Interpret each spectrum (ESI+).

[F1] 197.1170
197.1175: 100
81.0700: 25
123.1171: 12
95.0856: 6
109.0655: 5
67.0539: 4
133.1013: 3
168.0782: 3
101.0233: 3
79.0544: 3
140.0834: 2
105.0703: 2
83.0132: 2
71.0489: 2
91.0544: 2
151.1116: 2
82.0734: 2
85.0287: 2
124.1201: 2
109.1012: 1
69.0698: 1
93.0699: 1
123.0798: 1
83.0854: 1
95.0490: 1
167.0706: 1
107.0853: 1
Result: Ion formula C11H17O3+; adduct and structure open. Likely class: Pyrans. Retention time: 916 s.

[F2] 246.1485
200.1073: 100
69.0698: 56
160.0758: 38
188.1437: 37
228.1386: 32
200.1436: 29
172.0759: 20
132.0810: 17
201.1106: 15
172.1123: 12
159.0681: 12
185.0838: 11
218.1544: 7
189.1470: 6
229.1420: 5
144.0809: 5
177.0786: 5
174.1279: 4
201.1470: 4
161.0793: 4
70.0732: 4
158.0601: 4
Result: Ion formula C15H20NO2+; adduct and structure open. Retention time: 953 s.

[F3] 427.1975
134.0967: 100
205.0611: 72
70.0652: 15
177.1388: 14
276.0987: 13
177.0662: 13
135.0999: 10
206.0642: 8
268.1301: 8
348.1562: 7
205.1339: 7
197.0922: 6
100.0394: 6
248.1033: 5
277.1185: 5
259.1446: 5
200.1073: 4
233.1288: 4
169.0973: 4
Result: Ion C22H27N4O5+, likely [M+H]+ of C22H26N4O5; structure open. Retention time: 910 s.

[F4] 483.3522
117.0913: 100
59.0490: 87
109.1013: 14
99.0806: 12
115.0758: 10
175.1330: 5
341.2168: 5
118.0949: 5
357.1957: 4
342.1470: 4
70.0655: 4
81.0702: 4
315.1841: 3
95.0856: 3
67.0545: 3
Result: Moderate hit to PPG (8), CC(O)COC(C)COC(C)COC(C)COC(C)COC(C)COC(C)COC(C)CO; C24H50O9 as [M+H]+. The formula is firmer than the structure. (Organic oxygen compounds > Organooxygen compounds). Retention time: 935 s.

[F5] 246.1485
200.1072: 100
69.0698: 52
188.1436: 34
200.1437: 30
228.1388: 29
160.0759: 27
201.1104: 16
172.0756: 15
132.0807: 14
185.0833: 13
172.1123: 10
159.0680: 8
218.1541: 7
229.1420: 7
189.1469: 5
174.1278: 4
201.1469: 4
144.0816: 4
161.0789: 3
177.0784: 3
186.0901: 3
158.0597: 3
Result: Ion formula C15H20NO2+; adduct and structure open. Retention time: 951 s.

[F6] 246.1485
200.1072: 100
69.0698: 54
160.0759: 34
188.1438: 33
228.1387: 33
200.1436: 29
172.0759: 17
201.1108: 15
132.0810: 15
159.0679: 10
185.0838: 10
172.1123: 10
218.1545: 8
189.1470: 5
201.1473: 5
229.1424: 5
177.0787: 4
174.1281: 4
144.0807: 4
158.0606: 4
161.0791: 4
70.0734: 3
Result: Ion formula C15H20NO2+; adduct and structure open. Retention time: 952 s.

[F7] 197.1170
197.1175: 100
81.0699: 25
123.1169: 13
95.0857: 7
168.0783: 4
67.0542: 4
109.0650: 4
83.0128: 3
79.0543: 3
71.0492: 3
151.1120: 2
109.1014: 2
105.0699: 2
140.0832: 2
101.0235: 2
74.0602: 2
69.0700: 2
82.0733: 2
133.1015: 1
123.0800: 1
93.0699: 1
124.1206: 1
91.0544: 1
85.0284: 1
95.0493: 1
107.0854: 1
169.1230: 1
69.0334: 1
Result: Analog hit: Germicidin A/B | CCc1c(O)cc(C(C)C)oc1=O | [M+H]+ | delta +14.0157 | +CH2. 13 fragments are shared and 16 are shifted. Formula C11H16O3, [M+H]+. The link is tentative. Retention time: 921 s.

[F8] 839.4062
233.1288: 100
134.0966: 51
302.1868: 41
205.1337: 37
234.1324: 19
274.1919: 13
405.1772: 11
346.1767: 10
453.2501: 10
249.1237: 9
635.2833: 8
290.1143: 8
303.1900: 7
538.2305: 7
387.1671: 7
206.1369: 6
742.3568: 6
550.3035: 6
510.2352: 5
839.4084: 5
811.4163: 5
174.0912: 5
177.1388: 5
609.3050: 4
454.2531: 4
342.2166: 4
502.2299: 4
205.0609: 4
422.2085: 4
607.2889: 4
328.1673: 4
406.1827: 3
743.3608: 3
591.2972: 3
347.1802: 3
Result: Unknown. Retention time: 946 s.

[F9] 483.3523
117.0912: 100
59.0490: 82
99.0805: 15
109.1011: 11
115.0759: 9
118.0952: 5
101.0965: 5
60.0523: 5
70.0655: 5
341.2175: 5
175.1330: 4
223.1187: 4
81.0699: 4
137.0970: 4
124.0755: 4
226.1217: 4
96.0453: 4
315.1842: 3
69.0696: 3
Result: Tentative: PPG (8) (C24H50O9, [M+H]+), CC(O)COC(C)COC(C)COC(C)COC(C)COC(C)COC(C)COC(C)CO, or a close isomer. (Organic oxygen compounds / Organooxygen compounds). Retention time: 934 s.

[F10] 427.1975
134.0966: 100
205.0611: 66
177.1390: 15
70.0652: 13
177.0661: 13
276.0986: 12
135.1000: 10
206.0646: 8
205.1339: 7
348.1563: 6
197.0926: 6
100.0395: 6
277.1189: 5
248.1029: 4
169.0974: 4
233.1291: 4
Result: Ion C22H27N4O5+, likely [M+H]+ of C22H26N4O5; structure open. Retention time: 913 s.

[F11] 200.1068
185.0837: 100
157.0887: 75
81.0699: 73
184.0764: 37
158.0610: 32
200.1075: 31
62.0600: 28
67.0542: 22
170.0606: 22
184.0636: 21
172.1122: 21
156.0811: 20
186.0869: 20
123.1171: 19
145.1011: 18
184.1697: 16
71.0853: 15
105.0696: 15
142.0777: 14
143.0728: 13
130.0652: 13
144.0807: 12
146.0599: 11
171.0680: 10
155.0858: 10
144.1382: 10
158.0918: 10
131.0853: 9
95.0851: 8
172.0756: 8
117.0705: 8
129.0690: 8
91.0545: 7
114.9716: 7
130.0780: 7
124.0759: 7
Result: Formula only (level 4): ion C13H14NO+; adduct uncertain. Retention time: 907 s.

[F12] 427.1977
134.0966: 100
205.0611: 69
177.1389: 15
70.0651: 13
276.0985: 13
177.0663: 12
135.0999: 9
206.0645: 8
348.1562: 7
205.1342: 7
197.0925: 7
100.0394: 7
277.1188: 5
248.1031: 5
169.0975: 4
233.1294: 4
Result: Ion C22H27N4O5+, likely [M+H]+ of C22H26N4O5; structure open. Retention time: 915 s.

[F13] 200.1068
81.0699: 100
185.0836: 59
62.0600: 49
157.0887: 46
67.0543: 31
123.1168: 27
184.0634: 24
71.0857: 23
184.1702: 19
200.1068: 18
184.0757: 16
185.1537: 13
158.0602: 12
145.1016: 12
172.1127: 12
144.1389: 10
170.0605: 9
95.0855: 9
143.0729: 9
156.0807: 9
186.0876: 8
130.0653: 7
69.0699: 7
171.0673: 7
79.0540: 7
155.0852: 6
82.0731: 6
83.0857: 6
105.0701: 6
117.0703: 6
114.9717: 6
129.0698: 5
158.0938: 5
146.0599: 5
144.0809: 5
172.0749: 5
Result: Ion formula C13H14NO+; adduct and structure open. Retention time: 904 s.

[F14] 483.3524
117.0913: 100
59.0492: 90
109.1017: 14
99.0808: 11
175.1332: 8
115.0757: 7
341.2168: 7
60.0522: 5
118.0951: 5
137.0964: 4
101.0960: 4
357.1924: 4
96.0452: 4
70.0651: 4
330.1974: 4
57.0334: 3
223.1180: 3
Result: Formula C24H50O9, ion [M+H]+. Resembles PPG (8) (CC(O)COC(C)COC(C)COC(C)COC(C)COC(C)COC(C)COC(C)CO) but not peak for peak; possibly an isomer. (Organic oxygen compounds > Organooxygen compounds). Retention time: 936 s.

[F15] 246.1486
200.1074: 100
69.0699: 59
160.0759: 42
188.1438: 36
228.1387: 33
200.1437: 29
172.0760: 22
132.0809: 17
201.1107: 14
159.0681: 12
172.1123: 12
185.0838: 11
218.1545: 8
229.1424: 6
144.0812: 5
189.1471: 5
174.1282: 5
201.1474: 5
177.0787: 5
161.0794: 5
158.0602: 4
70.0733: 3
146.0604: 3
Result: Ion formula C15H20NO2+; adduct and structure open. Retention time: 956 s.

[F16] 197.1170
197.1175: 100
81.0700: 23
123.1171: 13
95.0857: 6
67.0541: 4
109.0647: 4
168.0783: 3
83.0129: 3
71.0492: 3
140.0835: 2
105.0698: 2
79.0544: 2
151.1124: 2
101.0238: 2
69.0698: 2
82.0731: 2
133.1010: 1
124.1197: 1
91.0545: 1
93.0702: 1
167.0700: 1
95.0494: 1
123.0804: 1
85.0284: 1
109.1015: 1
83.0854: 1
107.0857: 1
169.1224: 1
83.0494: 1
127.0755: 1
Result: Level 3: related to the [M+H]+ ion of Germicidin A/B, CCc1c(O)cc(C(C)C)oc1=O, with +CH2 (+14.0157 Da). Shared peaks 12, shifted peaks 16. Likely C11H16O3, observed as [M+H]+. The link is tentative. Retention time: 918 s.

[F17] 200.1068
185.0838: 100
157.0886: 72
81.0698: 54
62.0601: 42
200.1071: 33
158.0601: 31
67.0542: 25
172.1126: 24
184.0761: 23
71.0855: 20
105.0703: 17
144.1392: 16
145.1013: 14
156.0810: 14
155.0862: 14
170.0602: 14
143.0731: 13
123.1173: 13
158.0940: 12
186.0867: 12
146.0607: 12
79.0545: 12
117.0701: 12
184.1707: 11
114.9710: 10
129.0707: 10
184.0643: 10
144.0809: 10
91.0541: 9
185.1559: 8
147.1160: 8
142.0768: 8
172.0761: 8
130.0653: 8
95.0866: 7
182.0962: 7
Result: Ion formula C13H14NO+; adduct and structure open. Retention time: 909 s.

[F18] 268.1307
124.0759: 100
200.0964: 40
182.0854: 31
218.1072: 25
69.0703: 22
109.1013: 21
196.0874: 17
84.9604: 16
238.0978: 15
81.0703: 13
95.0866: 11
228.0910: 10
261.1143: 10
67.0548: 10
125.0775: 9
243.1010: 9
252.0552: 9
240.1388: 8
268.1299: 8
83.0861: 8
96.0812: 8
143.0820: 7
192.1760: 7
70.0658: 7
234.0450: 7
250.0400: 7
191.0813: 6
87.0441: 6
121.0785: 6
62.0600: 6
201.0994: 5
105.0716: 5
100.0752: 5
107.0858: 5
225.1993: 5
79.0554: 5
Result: Ion C15H19NNaO2+, likely [M+Na]+ of C15H19NO2; structure open. This ion alone may not settle the call. Retention time: 955 s.

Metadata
Organism: Streptomyces
Mass spectrometer: maXis
Preparation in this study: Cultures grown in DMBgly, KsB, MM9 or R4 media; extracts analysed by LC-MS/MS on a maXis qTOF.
Sample metadata: strain: SW4; medium: R4
Data set: Dataset Creation from GNPS Molcular Networking - Pseudomonas, streptomycetes, and Nocardia spp.
